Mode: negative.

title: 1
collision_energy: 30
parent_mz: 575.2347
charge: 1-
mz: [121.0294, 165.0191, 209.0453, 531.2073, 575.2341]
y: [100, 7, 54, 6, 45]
C26H39O14-; most likely C26H40O14 as [M-H]-. No structure assigned. Estimated probability 0.90. RT 9.4 min.
Annotated peaks: 121.0294: C7H5O2- | 165.0191: C8H5O4- | 209.0453: C10H9O5- | 531.2073: C24H35O13- (C2H4O lost) | 575.2341: C26H39O14- precursor

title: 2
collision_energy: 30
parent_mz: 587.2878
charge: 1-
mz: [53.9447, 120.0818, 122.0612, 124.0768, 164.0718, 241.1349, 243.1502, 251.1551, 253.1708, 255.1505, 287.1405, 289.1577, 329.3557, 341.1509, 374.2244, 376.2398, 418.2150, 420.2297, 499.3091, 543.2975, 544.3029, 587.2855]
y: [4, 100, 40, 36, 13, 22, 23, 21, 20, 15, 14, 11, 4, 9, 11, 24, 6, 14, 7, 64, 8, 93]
C33H39N4O6-; most likely C33H40N4O6 as [M-H]-. No structure assigned. Estimated probability 0.99. RT 9.4 min.
Chance of each structure for C33H40N4O6 [M-H]-: C=CC1=C(C)C(CC2=NC(=Cc3[nH]c(CC4NC(=O)C(C)=C4CC)c(C)c3CCC(=O)O)C(CCC(=O)O)=C2C)NC1=O (0.30) | C=CC1=C(C)C(=O)NC1Cc1[nH]c(Cc2[nH]c3c(c2C)C(=O)CC3=C2NC(C(=O)O)C(C)C2CCC(=O)O)c(CC)c1C (0.07) | other (0.63)
Annotated peaks: 120.0818: C8H10N- | 122.0612: C7H8NO- | 124.0768: C7H10NO- | 164.0718: C9H10NO2- | 241.1349: C15H17N2O- | 243.1502: C15H19N2O- | 251.1551: C17H19N2- | 253.1708: C17H21N2- | 255.1505: C16H19N2O- | 287.1405: C16H19N2O3- | 289.1577: C19H19N3-• | 341.1509: C19H21N2O4- | 374.2244: C24H28N3O- | 376.2398: C24H30N3O- | 420.2297: C25H30N3O3- | 499.3091: C31H39N4O2- (C2O4 lost) | 543.2975: C32H39N4O4- (CO2 lost) | 587.2855: C33H39N4O6- precursor

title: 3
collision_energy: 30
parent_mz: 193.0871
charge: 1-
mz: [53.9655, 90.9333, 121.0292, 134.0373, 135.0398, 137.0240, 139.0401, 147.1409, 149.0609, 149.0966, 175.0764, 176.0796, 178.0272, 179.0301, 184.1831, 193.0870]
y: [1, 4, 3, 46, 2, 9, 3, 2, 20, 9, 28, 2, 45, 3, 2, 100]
C11H13O3-; most likely C11H14O3 as [M-H]-. No structure assigned. Estimated probability 0.91. RT 9.4 min.
Annotated peaks: 121.0292: C7H5O2- (C4H8O lost) | 134.0373: C8H6O2-• | 137.0240: C7H5O3- (C4H8 lost) | 139.0401: C7H7O3- (C4H6 lost) | 149.0609: C9H9O2- (C2H4O lost) | 149.0966: C10H13O- (CO2 lost) | 175.0764: C11H11O2- (H2O lost) | 193.0870: C11H13O3- precursor

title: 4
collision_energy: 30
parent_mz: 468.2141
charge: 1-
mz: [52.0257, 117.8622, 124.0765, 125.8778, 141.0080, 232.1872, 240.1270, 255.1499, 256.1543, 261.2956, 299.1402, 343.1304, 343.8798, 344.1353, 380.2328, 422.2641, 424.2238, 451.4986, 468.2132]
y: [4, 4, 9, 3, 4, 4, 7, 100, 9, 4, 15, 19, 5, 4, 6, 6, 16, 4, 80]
C25H30N3O6-; most likely C25H31N3O6 as [M-H]-. No structure assigned. Estimated probability 0.92. RT 9.5 min.
Annotated peaks: 124.0765: C7H10NO- | 255.1499: C16H19N2O- | 299.1402: C17H19N2O3- | 343.1304: C18H19N2O5- | 424.2238: C24H30N3O4- (CO2 lost) | 468.2132: C25H30N3O6- precursor

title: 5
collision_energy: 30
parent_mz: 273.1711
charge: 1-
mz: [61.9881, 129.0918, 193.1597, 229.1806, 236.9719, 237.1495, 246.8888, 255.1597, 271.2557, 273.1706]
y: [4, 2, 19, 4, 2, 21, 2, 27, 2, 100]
Composition C14H25O5-; not identified further. Likely class: Fatty Acyls. Estimated probability 1.00. RT 9.8 min.
Annotated peaks: 129.0918: C7H13O2- | 193.1597: C13H21O- (CH4O4 lost) | 229.1806: C13H25O3- (CO2 lost) | 237.1495: C14H21O3- (2 H2O lost) | 255.1597: C14H23O4- (H2O lost) | 273.1706: C14H25O5- precursor

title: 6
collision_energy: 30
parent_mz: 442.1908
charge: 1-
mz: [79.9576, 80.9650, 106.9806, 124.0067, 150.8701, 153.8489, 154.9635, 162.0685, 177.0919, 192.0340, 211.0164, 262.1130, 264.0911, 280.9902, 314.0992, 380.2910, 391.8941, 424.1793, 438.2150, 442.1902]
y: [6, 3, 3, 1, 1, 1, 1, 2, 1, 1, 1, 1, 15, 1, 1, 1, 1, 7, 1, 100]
C21H32NO7S-; most likely C21H33NO7S as [M-H]-. No structure assigned. Estimated probability 0.97. RT 9.8 min.
Annotated peaks: 80.9650: HO3S- | 106.9806: C2H3O3S- | 124.0067: C2H6NO3S- | 162.0685: C10H10O2-• | 177.0919: C11H13O2- | 192.0340: C6H10NO4S- | 264.0911: C10H18NO5S- | 424.1793: C21H30NO6S- (H2O lost) | 442.1902: C21H32NO7S- precursor

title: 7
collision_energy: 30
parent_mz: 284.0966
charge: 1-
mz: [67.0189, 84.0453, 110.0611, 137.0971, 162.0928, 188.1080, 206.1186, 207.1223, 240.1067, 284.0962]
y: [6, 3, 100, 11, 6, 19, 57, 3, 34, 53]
C13H18NO4S-; most likely C13H19NO4S as [M-H]-. No structure assigned. Likely class: Carboxylic acids and derivatives. Estimated probability 0.98. RT 9.9 min.
Annotated peaks: 67.0189: C4H3O- | 110.0611: C6H8NO- | 137.0971: C9H13O- | 162.0928: C10H12NO- | 188.1080: C12H14NO- (CH4O3S lost) | 206.1186: C12H16NO2- (CH2O2S lost) | 240.1067: C12H18NO2S- (CO2 lost) | 284.0962: C13H18NO4S- precursor

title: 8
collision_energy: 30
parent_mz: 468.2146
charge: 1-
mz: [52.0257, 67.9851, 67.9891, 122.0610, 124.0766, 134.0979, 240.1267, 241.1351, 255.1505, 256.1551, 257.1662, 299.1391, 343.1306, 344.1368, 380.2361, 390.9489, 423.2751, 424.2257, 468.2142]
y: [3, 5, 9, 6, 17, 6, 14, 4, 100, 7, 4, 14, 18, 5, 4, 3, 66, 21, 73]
C25H30N3O6-; most likely C25H31N3O6 as [M-H]-. No structure assigned. Estimated probability 0.96. RT 9.9 min.
Annotated peaks: 122.0610: C7H8NO- | 124.0766: C7H10NO- | 134.0979: C9H12N- | 240.1267: C15H16N2O-• | 255.1505: C16H19N2O- | 257.1662: C16H21N2O- | 299.1391: C17H19N2O3- | 343.1306: C18H19N2O5- | 424.2257: C24H30N3O4- (CO2 lost) | 468.2142: C25H30N3O6- precursor

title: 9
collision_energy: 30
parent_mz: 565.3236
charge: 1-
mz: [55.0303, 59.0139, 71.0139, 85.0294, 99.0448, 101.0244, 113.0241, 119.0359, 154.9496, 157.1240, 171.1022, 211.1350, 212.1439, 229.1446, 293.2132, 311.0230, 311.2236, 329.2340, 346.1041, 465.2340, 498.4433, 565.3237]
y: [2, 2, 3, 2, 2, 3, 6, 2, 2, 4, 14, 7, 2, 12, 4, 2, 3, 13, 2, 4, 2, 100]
C27H49O12-; most likely C27H50O12 as [M-H]-. No structure assigned. Estimated probability 0.95. RT 10.0 min.
Annotated peaks: 59.0139: C2H3O2- | 71.0139: C3H3O2- | 85.0294: C4H5O2- | 99.0448: C5H7O2- | 101.0244: C4H5O3- | 113.0241: C5H5O3- | 119.0359: C4H7O4- | 157.1240: C9H17O2- | 171.1022: C9H15O3- | 211.1350: C12H19O3- | 229.1446: C12H21O4- | 293.2132: C18H29O3- | 311.2236: C18H31O4- | 329.2340: C18H33O5- | 465.2340: C21H37O11- | 565.3237: C27H49O12- precursor

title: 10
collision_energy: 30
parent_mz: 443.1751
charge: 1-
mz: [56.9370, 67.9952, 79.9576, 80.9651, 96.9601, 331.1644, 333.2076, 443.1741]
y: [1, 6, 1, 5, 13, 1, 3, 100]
Composition C21H31O8S-; not identified further. Likely class: Steroids and steroid derivatives. Estimated probability 0.98. RT 10.0 min.
Annotated peaks: 80.9651: HO3S- | 96.9601: HO4S- | 333.2076: C20H29O4- | 443.1741: C21H31O8S- precursor

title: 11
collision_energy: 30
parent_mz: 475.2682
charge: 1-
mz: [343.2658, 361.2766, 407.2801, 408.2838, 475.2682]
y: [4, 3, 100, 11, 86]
Composition C25H40NaO7-; not identified further. Another ion of the same compound would help confirm this. Estimated probability 0.97. RT 10.1 min.
Annotated peaks: 407.2801: C24H39O5- (CHNaO2 lost) | 475.2682: C25H40NaO7- precursor

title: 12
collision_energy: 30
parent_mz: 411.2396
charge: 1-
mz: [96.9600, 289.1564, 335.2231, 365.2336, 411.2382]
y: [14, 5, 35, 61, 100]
Composition C22H35O7-; not identified further. Likely class: Steroids and steroid derivatives. Estimated probability 1.00. RT 10.2 min.
Annotated peaks: 335.2231: C20H31O4- (C2H4O3 lost) | 365.2336: C21H33O5- (CH2O2 lost) | 411.2382: C22H35O7- precursor

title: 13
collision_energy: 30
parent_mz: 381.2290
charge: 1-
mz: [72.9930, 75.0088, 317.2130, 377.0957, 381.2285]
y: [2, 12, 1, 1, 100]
Composition C21H33O6-; not identified further. Estimated probability 1.00. RT 10.2 min.
Chance of each structure for C21H34O6 [M-H]-: CC12CCC(O)CC1CCC1C2C(O)CC2(C)C1CCC2(O)C(O)C(=O)O (0.18) | other (0.82)
Annotated peaks: 72.9930: C2HO3- | 75.0088: C2H3O3- | 317.2130: C20H29O3- (CH2O2 + H2O lost) | 381.2285: C21H33O6- precursor

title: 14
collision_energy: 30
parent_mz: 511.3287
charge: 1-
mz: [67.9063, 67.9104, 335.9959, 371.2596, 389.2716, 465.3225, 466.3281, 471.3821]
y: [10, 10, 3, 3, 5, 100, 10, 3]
Composition C28H47O8-; not identified further. Likely class: Steroids and steroid derivatives. Estimated probability 1.00. RT 10.3 min.
Annotated peaks: 465.3225: C27H45O6- (CH2O2 lost)

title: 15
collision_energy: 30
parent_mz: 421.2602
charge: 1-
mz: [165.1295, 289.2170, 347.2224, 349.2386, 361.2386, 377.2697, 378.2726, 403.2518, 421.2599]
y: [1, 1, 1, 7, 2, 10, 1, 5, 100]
Composition C24H37O6-; not identified further. Estimated probability 1.00. RT 10.3 min.
Annotated peaks: 289.2170: C19H29O2- | 347.2224: C21H31O4- (C3H6O2 lost) | 349.2386: C21H33O4- (C3H4O2 lost) | 361.2386: C22H33O4- (C2H4O2 lost) | 377.2697: C23H37O4- (CO2 lost) | 421.2599: C24H37O6- precursor

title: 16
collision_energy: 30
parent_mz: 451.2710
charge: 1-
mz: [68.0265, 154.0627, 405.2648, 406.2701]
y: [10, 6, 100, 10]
Composition C25H39O7-; not identified further. Estimated probability 0.96. RT 10.6 min.
Annotated peaks: 405.2648: C24H37O5- (CH2O2 lost)

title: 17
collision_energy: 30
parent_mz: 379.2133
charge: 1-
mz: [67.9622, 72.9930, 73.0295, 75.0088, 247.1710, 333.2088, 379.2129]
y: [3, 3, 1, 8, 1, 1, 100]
Composition C21H31O6-; not identified further. Likely class: Steroids and steroid derivatives. Estimated probability 0.99. RT 10.7 min.
Annotated peaks: 72.9930: C2HO3- | 73.0295: C3H5O2- | 75.0088: C2H3O3- | 247.1710: C16H23O2- | 379.2129: C21H31O6- precursor

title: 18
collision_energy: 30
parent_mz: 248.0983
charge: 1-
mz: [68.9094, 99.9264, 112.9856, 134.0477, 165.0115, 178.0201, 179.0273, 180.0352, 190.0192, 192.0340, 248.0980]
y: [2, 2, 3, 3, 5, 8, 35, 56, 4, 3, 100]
C11H14N5S-; most likely C11H15N5S as [M-H]-. No structure assigned. Estimated probability 0.98. RT 10.9 min.
Chance of each structure for C11H15N5S [M-H]-: N-(3-methylbut-2-enyl)-2-methylsulfanyl-7H-purin-6-amine, CSc1nc(NCC=C(C)C)c2[nH]cnc2n1 (0.43) | N-(3-methylbut-2-enyl)-8-methylsulfanyl-7H-purin-6-amine, CSc1nc2ncnc(NCC=C(C)C)c2[nH]1 (0.09) | other (0.48)
Annotated peaks: 134.0477: C5H4N5- | 178.0201: C6H4N5S- (C5H10 lost) | 179.0273: C6H5N5S-• | 180.0352: C6H6N5S- (C5H8 lost) | 190.0192: C7H4N5S- (C4H10 lost) | 192.0340: C7H6N5S- (C4H8 lost) | 248.0980: C11H14N5S- precursor

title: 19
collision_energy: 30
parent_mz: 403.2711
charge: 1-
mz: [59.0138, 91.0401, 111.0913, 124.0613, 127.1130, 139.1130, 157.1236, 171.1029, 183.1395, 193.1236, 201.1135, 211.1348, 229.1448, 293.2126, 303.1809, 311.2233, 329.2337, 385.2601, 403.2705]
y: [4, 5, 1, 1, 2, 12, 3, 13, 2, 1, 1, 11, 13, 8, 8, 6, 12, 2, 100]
Composition C21H39O7-; not identified further. Likely class: Fatty Acyls. Estimated probability 1.00. RT 10.9 min.
Annotated peaks: 59.0138: C2H3O2- | 91.0401: C3H7O3- | 127.1130: C8H15O- | 139.1130: C9H15O- | 157.1236: C9H17O2- | 171.1029: C9H15O3- | 183.1395: C11H19O2- | 193.1236: C12H17O2- | 201.1135: C10H17O4- | 211.1348: C12H19O3- | 229.1448: C12H21O4- | 293.2126: C18H29O3- | 303.1809: C15H27O6- | 311.2233: C18H31O4- (C3H8O3 lost) | 329.2337: C18H33O5- (C3H6O2 lost) | 385.2601: C21H37O6- (H2O lost) | 403.2705: C21H39O7- precursor

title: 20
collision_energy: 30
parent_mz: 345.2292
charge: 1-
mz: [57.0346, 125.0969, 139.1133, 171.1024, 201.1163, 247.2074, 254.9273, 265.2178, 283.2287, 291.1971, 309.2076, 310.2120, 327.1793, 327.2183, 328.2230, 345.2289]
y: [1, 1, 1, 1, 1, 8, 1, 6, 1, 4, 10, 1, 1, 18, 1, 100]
C18H33O6-; most likely C18H34O6 as [M-H]-. No structure assigned. Likely class: Fatty Acyls. Estimated probability 1.00. RT 10.9 min.
Chance of each structure for C18H34O6 [M-H]-: Phloionic acid, O=C(O)CCCCCCCC(O)C(O)CCCCCCCC(=O)O (0.30) | O=C(O)CCCCCCCCC(O)C(O)CCCCCCC(=O)O (in silico) (0.03) | other (0.67)
Annotated peaks: 125.0969: C8H13O- | 139.1133: C9H15O- | 171.1024: C9H15O3- | 247.2074: C17H27O- (CH6O5 lost) | 265.2178: C17H29O2- (CH4O4 lost) | 283.2287: C17H31O3- (CH2O3 lost) | 291.1971: C18H27O3- (3 H2O lost) | 309.2076: C18H29O4- (2 H2O lost) | 327.2183: C18H31O5- (H2O lost) | 345.2289: C18H33O6- precursor

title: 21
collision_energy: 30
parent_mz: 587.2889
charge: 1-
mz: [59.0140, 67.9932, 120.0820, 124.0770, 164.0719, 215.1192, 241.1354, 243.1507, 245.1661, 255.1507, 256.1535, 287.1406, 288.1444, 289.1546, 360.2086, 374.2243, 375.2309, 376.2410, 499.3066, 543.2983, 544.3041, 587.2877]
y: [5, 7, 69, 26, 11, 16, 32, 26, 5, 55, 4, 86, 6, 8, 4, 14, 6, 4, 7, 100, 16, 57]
C33H39N4O6-; most likely C33H40N4O6 as [M-H]-. No structure assigned. Likely class: Tetrapyrroles and derivatives. Estimated probability 1.00. RT 11.0 min.
Chance of each structure for C33H40N4O6 [M-H]-: CCC1=C(C)C(C=c2[nH]c(=Cc3[nH]c(CC4NC(=O)C(C)=C4CC)c(C)c3CCC(=O)O)c(CCC(=O)O)c2C)=NC1=O (0.26) | C=CC1=C(C)C(=O)NC1Cc1[nH]c(Cc2[nH]c3c(c2C)C(=O)CC3=C2NC(C(=O)O)C(C)C2CCC(=O)O)c(CC)c1C (0.07) | CCC1=C(C)C(=O)NC1=Cc1[nH]c(Cc2[nH]c(C=C3NC(=O)C(C)=C3CC)c(CCC(=O)O)c2C)c(C)c1CCC(=O)O (0.04) | other (0.63)
Annotated peaks: 59.0140: C2H3O2- | 120.0820: C8H10N- | 124.0770: C7H10NO- | 164.0719: C9H10NO2- | 215.1192: C13H15N2O- | 241.1354: C15H17N2O- | 243.1507: C15H19N2O- | 245.1661: C15H21N2O- | 255.1507: C16H19N2O- | 287.1406: C16H19N2O3- | 374.2243: C24H28N3O- | 499.3066: C31H39N4O2- (C2O4 lost) | 543.2983: C32H39N4O4- (CO2 lost) | 587.2877: C33H39N4O6- precursor

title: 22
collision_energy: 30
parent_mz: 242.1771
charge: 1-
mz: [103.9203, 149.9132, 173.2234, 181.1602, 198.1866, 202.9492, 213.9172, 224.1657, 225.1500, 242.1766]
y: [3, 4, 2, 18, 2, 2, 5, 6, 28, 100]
C13H24NO3-; most likely C13H25NO3 as [M-H]-. No structure assigned. Likely class: Fatty Acyls. Estimated probability 0.97. RT 11.1 min.
Chance of each structure for C13H25NO3 [M-H]-: 13-amino-13-oxotridecanoic acid, NC(=O)CCCCCCCCCCCC(=O)O (in silico) (0.17) | other (0.83)
Annotated peaks: 181.1602: C12H21O- (CH3NO2 lost) | 198.1866: C12H24NO- (CO2 lost) | 224.1657: C13H22NO2- (H2O lost) | 225.1500: C13H21O3- (NH3 lost) | 242.1766: C13H24NO3- precursor

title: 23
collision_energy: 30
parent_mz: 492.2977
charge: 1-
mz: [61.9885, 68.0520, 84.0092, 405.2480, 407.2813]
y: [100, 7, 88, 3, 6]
The ion is best explained as C27H42NO7-. RT 11.1 min.
Annotated peaks: 84.0092: C3H2NO2- | 407.2813: C24H39O5- (C3H3NO2 lost)

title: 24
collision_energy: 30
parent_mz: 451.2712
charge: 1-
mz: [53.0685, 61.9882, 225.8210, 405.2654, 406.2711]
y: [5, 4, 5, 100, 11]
Composition C25H39O7-; not identified further. Estimated probability 1.00. RT 11.1 min.
Annotated peaks: 405.2654: C24H37O5- (CH2O2 lost)

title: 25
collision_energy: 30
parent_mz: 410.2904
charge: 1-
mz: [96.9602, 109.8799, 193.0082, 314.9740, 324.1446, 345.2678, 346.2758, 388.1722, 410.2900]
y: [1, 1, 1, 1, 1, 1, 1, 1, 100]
Not annotated. RT 11.1 min.

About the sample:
Instrument: Thermo Scientific Q Exactive Plus
